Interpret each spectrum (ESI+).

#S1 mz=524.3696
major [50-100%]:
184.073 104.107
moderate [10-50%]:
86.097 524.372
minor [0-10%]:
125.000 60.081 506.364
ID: [M+H]+ of LPC 18:0, C26H54NO7P (rule-based lipid annotation). The spectrum gives chain length, not branching or attachment site. Retention time: 2.4 min.
Peak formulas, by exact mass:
524.372 = C26H55NO7P+ precursor
184.073 = C5H15NO4P+
125.000 = C2H6O4P+
104.107 = C5H14NO+
86.097 = C5H12N+
60.081 = C3H10N+

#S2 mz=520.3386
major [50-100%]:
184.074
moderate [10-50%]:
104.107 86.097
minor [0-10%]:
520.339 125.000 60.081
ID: Level 3: LPC 18:2 | C26H50NO7P | [M+H]+. The chain is known only by its carbons and double bonds. Retention time: 2.4 min.
Peak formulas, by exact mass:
520.339 = C26H51NO7P+ precursor
184.074 = C5H15NO4P+
125.000 = C2H6O4P+
104.107 = C5H14NO+
86.097 = C5H12N+

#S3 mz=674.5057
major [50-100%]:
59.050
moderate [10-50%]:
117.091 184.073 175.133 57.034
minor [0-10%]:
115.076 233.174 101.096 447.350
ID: [M+NH4]+ of C33H68O12: PPG (11), CC(O)COC(C)COC(C)COC(C)COC(C)COC(C)COC(C)COC(C)COC(C)COC(C)COC(C)CO, or an isomer much like it. Class: Organooxygen compounds. Estimated probability 0.92. Retention time: 2.4 min.
Peak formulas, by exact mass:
184.073 = C9H12O4+•
175.133 = C9H19O3+
117.091 = C6H13O2+
115.076 = C6H11O2+
59.050 = C3H7O+
57.034 = C3H5O+
Chance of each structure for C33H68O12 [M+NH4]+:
PPG (11), CC(O)COC(C)COC(C)COC(C)COC(C)COC(C)COC(C)COC(C)COC(C)COC(C)COC(C)CO 0.42
none of these 0.58

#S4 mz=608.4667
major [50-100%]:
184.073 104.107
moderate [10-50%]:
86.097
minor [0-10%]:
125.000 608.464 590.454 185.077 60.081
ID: Fragments are those of a lysophosphatidylcholine. Mass fits LPC 24:0, C32H66NO7P, as [M+H]+. Retention time: 2.5 min.
Peak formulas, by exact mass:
608.464 = C32H67NO7P+ precursor
590.454 = C32H65NO6P+ loss of H2O
184.073 = C5H15NO4P+
125.000 = C2H6O4P+
104.107 = C5H14NO+
86.097 = C5H12N+

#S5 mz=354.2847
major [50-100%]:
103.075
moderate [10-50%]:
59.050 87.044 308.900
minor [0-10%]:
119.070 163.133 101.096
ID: Ion C17H40NO6+, likely [M+NH4]+ of C17H36O6; structure open. Class: Organooxygen compounds. Estimated probability 0.94. Retention time: 2.5 min.
Peak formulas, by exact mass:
103.075 = C5H11O2+
87.044 = C4H7O2+
59.050 = C3H7O+
Chance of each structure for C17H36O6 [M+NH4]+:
CCCCOCCOCCOCOCCOCCOCCCC 0.41
none of these 0.59
